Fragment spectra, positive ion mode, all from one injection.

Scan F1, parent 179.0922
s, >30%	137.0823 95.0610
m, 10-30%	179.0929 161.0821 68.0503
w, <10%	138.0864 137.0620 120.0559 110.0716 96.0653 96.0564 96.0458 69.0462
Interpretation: Likely formula C8H10N4O ([M+H]+, ion C8H11N4O+). Retention 0.4 min.
Peak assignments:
  179.0929 precursor
  161.0821 C8H9N4+ loss of H2O
  137.0823 C6H9N4+ loss of C2H2O
  120.0559 C6H6N3+ loss of C2H5NO
  110.0716 C5H8N3+ loss of C3H3NO
  95.0610 C5H7N2+ loss of C3H4N2O
  68.0503 C4H6N+ loss of C4H5N3O

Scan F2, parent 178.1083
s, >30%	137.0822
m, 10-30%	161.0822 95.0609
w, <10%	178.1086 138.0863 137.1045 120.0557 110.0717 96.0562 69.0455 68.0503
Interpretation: Ion formula C8H12N5+; adduct and structure open. Retention 0.4 min.
Peak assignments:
  178.1086 precursor
  161.0822 C8H9N4+ loss of NH3
  137.0822 C6H9N4+ loss of C2H3N
  120.0557 C6H6N3+ loss of C2H6N2
  95.0609 C5H7N2+ loss of C3H5N3
  68.0503 C4H6N+ loss of C4H6N4

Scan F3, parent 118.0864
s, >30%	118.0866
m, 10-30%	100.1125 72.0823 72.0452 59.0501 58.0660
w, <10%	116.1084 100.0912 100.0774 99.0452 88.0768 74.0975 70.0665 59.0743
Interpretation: Ion formula C5H12NO2+; adduct and structure open. Retention 0.8 min.
Peak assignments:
  118.0866 precursor
  100.0774 C5H10NO+ loss of H2O
  88.0768 C4H10NO+ loss of CH2O
  74.0975 C4H12N+ loss of CO2
  72.0823 C4H10N+ loss of CH2O2
  72.0452 C3H6NO+ loss of C2H6O
  70.0665 C4H8N+ loss of CH4O2
  59.0501 C3H7O+ loss of C2H5NO
  58.0660 C3H8N+ loss of C2H4O2

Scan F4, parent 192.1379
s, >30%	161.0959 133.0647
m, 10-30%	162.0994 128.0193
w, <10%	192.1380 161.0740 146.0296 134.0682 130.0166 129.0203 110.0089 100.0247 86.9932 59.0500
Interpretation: Ion formula C12H18NO+; adduct and structure open. Retention 2.8 min.
Peak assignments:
  192.1380 precursor
  161.0959 C11H13O+ loss of CH5N
  133.0647 C9H9O+ loss of C3H9N

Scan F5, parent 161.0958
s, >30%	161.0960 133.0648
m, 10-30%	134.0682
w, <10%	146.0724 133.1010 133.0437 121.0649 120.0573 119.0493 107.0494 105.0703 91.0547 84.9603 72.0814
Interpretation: Ion formula C11H13O+; adduct and structure open. Retention 2.8 min.
Possible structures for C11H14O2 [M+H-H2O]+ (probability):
  3-(4-ethylphenyl)propanoic Acid, CCc1ccc(CCC(=O)O)cc1, p=0.06
  Ethyl 3-phenylpropionate, CCOC(=O)CCc1ccccc1, p=0.06
  other, p=0.88
Peak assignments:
  161.0960 precursor
  133.0648 C9H9O+ loss of C2H4
  105.0703 C8H9+ loss of C3H4O

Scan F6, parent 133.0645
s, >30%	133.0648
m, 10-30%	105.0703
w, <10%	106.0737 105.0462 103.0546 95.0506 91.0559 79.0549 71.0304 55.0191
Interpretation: Ion formula C9H9O+; adduct and structure open. Co-elutes with F4, which gives this ion as a fragment: possibly formed in the source. Retention 2.8 min.
Peak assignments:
  133.0648 precursor
  105.0703 C8H9+ loss of CO
  103.0546 C8H7+ loss of CH2O
  95.0506 C6H7O+ loss of C3H2
  91.0559 C7H7+ loss of C2H2O
  79.0549 C6H7+ loss of C3H2O
  55.0191 C3H3O+ loss of C6H6

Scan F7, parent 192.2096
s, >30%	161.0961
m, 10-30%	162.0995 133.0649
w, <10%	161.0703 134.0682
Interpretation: No annotation. Retention 2.8 min.

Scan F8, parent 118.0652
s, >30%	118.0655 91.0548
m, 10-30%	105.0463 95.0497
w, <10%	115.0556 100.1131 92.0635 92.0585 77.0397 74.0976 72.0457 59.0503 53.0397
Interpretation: Ion formula C8H8N+; adduct and structure open. Retention 2.8 min.
Peak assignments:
  118.0655 precursor
  91.0548 C7H7+ loss of HCN

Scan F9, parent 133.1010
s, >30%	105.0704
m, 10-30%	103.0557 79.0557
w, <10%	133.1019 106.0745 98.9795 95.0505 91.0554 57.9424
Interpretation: Ion formula C10H13+; adduct and structure open. Retention 2.8 min.
Peak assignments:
  133.1019 precursor
  105.0704 C8H9+ loss of C2H4
  103.0557 C8H7+ loss of C2H6
  91.0554 C7H7+ loss of C3H6
  79.0557 C6H7+ loss of C4H6

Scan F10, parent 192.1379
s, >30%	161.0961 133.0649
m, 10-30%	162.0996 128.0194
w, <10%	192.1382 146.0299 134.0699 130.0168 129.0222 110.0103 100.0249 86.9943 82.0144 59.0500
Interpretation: Ion formula C12H18NO+; adduct and structure open. Retention 3.1 min.
Peak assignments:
  192.1382 precursor
  161.0961 C11H13O+ loss of CH5N
  133.0649 C9H9O+ loss of C3H9N

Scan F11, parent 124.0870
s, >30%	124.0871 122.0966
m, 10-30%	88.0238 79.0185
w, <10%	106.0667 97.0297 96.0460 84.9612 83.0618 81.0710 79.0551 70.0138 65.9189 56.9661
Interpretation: Not annotated. Retention 5.3 min.

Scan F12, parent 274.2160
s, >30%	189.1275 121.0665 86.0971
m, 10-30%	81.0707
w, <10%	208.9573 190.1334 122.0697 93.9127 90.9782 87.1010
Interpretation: Likely formula C18H27NO ([M+H]+, ion C18H28NO+). Retention 6.5 min.
Possible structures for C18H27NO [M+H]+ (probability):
  3-MeO-PCP, COc1cccc(C2(N3CCCCC3)CCCCC2)c1, p=0.49
  4-MeO-PCP, COc1ccc(C2(N3CCCCC3)CCCCC2)cc1, p=0.17
  other, p=0.34
Peak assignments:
  189.1275 C13H17O+ loss of C5H11N
  121.0665 C8H9O+ loss of C10H19N
  86.0971 C5H12N+ loss of C13H16O
  81.0707 C6H9+ loss of C12H19NO

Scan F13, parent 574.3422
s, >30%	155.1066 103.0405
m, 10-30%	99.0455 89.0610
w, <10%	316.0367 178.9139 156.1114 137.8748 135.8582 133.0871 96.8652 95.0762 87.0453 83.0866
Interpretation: Likely formula C25H48O13 ([M+NH4]+, ion C25H52NO13+). Class: Carboxylic acids and derivatives. Retention 7.7 min.
Peak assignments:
  155.1066 C9H15O2+
  133.0871 C6H13O3+
  103.0405 C4H7O3+
  99.0455 C5H7O2+
  89.0610 C4H9O2+
  87.0453 C4H7O2+
  83.0866 C6H11+

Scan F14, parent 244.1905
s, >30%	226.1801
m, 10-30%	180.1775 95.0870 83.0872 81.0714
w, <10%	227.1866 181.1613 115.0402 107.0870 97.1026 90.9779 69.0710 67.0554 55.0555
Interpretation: Likely formula C13H25NO3 ([M+H]+, ion C13H26NO3+). Class: Fatty Acyls. Retention 8.1 min.
Possible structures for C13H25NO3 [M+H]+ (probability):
  13-amino-13-oxotridecanoic acid, NC(=O)CCCCCCCCCCCC(=O)O (in silico), p=0.21
  other, p=0.79
Peak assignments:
  226.1801 C13H24NO2+ loss of H2O
  115.0402 C5H7O3+ loss of C8H19N
  107.0870 C8H11+ loss of C5H15NO3
  97.1026 C7H13+ loss of C6H13NO3
  95.0870 C7H11+ loss of C6H15NO3
  83.0872 C6H11+ loss of C7H15NO3
  81.0714 C6H9+ loss of C7H17NO3
  69.0710 C5H9+ loss of C8H17NO3
  67.0554 C5H7+ loss of C8H19NO3
  55.0555 C4H7+ loss of C9H19NO3

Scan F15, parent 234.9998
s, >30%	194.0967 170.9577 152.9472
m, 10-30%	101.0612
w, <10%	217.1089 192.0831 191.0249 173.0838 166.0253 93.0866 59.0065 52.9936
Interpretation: No annotation. Retention 8.3 min.

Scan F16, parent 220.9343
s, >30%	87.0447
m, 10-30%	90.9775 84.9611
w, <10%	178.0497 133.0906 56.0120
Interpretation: No annotation. Retention 8.9 min.

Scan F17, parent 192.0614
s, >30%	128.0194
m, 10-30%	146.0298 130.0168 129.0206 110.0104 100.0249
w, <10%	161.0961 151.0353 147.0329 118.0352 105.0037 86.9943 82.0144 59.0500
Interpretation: Unassigned. Retention 9.4 min.

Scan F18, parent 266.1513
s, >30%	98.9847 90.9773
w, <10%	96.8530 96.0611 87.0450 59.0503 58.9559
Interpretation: Ion formula C13H25KNO2+; adduct and structure open. Another ion of the same compound would help confirm this. Retention 9.6 min.
Peak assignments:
  98.9847 C2H4KO2+ loss of C11H21N
  87.0450 C4H7O2+ loss of C9H18KN
  59.0503 C3H7O+

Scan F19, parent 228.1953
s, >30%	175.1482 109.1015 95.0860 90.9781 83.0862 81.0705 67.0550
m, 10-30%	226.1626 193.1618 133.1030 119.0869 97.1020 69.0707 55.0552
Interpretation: Ion formula C13H26NO2+; adduct and structure open. Retention 9.7 min.
Peak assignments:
  175.1482 C13H19+ loss of 2 H2O + NH3
  133.1030 C10H13+ loss of C3H13NO2
  119.0869 C9H11+ loss of C4H15NO2
  109.1015 C8H13+ loss of C5H13NO2
  97.1020 C7H13+ loss of C6H13NO2
  95.0860 C7H11+ loss of C6H15NO2
  83.0862 C6H11+ loss of C7H15NO2
  81.0705 C6H9+ loss of C7H17NO2
  69.0707 C5H9+ loss of C8H17NO2
  67.0550 C5H7+ loss of C8H19NO2
  55.0552 C4H7+ loss of C9H19NO2

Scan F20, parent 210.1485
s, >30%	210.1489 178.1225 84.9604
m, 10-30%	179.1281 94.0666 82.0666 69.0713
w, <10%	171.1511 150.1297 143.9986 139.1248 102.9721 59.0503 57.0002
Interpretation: Likely formula C12H19NO2 ([M+H]+, ion C12H20NO2+). Retention 11.4 min.
Peak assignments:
  210.1489 precursor
  178.1225 C11H16NO+ loss of CH4O
  150.1297 C10H16N+ loss of C2H4O2
  94.0666 C6H8N+ loss of C6H12O2
  82.0666 C5H8N+ loss of C7H12O2
  69.0713 C5H9+ loss of C7H11NO2
  59.0503 C3H7O+ loss of C9H13NO

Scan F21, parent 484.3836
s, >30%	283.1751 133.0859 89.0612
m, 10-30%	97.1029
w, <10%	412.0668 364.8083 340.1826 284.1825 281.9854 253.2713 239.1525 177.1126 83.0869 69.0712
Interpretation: Likely formula C24H50O8 ([M+NH4]+, ion C24H54NO8+). Retention 11.4 min.
Possible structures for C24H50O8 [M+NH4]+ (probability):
  OCCCCCCCCCCCCOCCOCCOCCOCCOCCOCCO, p=0.26
  CCCCCCCCCCC(O)COCCOCCOCCOCCOCCOCCO, p=0.06
  other, p=0.68
Peak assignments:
  283.1751 C12H27O7+
  177.1126 C8H17O4+
  133.0859 C6H13O3+
  97.1029 C7H13+
  89.0612 C4H9O2+
  83.0869 C6H11+
  69.0712 C5H9+

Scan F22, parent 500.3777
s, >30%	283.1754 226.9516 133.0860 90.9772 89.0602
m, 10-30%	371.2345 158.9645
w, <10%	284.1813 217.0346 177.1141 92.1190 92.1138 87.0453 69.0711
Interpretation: Likely formula C24H50O9 ([M+NH4]+, ion C24H54NO9+). Class: Organooxygen compounds. Retention 11.6 min.
Peak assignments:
  283.1754 C12H27O7+
  177.1141 C8H17O4+
  133.0860 C6H13O3+
  89.0602 C4H9O2+
  69.0711 C5H9+

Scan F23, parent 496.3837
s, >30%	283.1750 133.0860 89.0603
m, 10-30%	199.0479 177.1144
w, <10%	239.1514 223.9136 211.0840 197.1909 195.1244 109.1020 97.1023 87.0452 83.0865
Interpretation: Likely formula C25H50O8 ([M+NH4]+, ion C25H54NO8+). Retention 11.6 min.
Peak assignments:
  283.1750 C12H27O7+
  239.1514 C10H23O6+
  197.1909 C13H25O+
  195.1244 C8H19O5+
  177.1144 C8H17O4+
  133.0860 C6H13O3+
  89.0603 C4H9O2+
  87.0452 C4H7O2+
  83.0865 C6H11+

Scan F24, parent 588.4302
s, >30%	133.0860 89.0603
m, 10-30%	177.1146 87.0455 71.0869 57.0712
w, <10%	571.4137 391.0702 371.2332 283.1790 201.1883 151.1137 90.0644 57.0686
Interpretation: Likely formula C28H58O11 ([M+NH4]+, ion C28H62NO11+). Class: Organooxygen compounds. Retention 11.6 min.
Possible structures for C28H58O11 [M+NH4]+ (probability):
  CCCCCCCCOCCOCCOCCOCCOCCOCCOCCOCCOCCOCCO, p=0.50
  CCCCC(CC)COCCOCCOCCOCCOCCOCCOCCOCCOCCOCCO, p=0.06
  other, p=0.44
Peak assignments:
  133.0860 C6H13O3+
  89.0603 C4H9O2+
  87.0455 C4H7O2+
  71.0869 C5H11+
  57.0712 C4H9+

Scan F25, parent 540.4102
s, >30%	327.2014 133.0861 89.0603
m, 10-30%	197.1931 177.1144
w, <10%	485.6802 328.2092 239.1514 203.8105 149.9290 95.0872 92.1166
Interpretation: Likely formula C27H54O9 ([M+NH4]+, ion C27H58NO9+). Retention 11.6 min.
Possible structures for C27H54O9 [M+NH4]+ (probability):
  CCCCCCCCCCCCCOCCOCCOCCOCCOCCOCCOCC(=O)O, p=0.27
  CCCCCCCCCCCCCOC(=O)COCCOCCOCCOCCOCCOCCO (in silico), p=0.03
  other, p=0.70
Peak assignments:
  327.2014 C14H31O8+
  239.1514 C10H23O6+
  177.1144 C8H17O4+
  133.0861 C6H13O3+
  89.0603 C4H9O2+

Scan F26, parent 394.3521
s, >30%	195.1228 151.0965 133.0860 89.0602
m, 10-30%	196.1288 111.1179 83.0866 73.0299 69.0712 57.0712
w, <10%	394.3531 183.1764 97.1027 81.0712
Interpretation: Likely formula C21H44O5 ([M+NH4]+, ion C21H48NO5+). Class: Organooxygen compounds. Retention 11.7 min.
Possible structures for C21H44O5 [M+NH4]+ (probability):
  2-[2-[2-(2-tridecoxyethoxy)ethoxy]ethoxy]ethanol, CCCCCCCCCCCCCOCCOCCOCCOCCO, p=0.13
  2-[2-[2-(2-tridecan-7-yloxyethoxy)ethoxy]ethoxy]ethanol, CCCCCCC(CCCCCC)OCCOCCOCCOCCO, p=0.06
  CCCCCCCCCCCC(C)OCCOCCOCCOCCO (in silico), p=0.04
  other, p=0.77
Peak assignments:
  394.3531 precursor
  195.1228 C8H19O5+ loss of C13H29N
  183.1764 C12H23O+
  151.0965 C6H15O4+
  111.1179 C8H15+
  97.1027 C7H13+
  83.0866 C6H11+
  81.0712 C6H9+
  73.0299 C3H5O2+
  69.0712 C5H9+
  57.0712 C4H9+

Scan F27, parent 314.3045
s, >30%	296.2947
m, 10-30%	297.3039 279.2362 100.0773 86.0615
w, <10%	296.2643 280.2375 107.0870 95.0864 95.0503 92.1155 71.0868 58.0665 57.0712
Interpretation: Likely formula C19H39NO2 ([M+H]+, ion C19H40NO2+). Retention 11.7 min.
Peak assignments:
  296.2947 C19H38NO+ loss of H2O
  107.0870 C8H11+
  100.0773 C5H10NO+
  95.0864 C7H11+
  95.0503 C6H7O+
  86.0615 C4H8NO+
  71.0868 C5H11+
  58.0665 C3H8N+

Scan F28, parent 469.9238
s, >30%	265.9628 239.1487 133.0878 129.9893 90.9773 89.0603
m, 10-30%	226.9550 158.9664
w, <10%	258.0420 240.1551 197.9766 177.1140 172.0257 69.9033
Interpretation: No confident match or formula. Retention 11.7 min.

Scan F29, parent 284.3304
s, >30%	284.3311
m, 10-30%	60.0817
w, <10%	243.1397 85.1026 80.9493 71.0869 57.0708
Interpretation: Likely formula C19H42N ([M]+, ion C19H42N+). Retention 11.8 min.
Possible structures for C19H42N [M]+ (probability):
  cetrimonium, CCCCCCCCCCCCCCCC[N+](C)(C)C, p=0.17
  other, p=0.83
Peak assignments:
  284.3311 precursor
  85.1026 C6H13+ loss of C13H29N
  71.0869 C5H11+
  60.0817 C3H10N+
  57.0708 C4H9+

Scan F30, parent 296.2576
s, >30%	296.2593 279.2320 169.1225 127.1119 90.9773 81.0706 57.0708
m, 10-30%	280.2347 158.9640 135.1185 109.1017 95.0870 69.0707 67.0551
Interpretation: Ion formula C18H34NO2+; adduct and structure open. Retention 11.8 min.
Peak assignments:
  296.2593 precursor
  279.2320 C18H31O2+ loss of NH3
  169.1225 C10H17O2+ loss of C8H17N
  135.1185 C10H15+ loss of C8H19NO2
  127.1119 C8H15O+ loss of C10H19NO
  109.1017 C8H13+ loss of C10H21NO2
  95.0870 C7H11+
  81.0706 C6H9+
  69.0707 C5H9+
  67.0551 C5H7+
  57.0708 C4H9+

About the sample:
Organism listed for the study: Law enforcement seizures, Powder
Study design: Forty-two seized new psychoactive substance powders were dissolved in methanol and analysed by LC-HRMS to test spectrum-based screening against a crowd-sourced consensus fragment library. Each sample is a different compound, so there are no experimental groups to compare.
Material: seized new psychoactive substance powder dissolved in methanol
Extract: methanol
Study: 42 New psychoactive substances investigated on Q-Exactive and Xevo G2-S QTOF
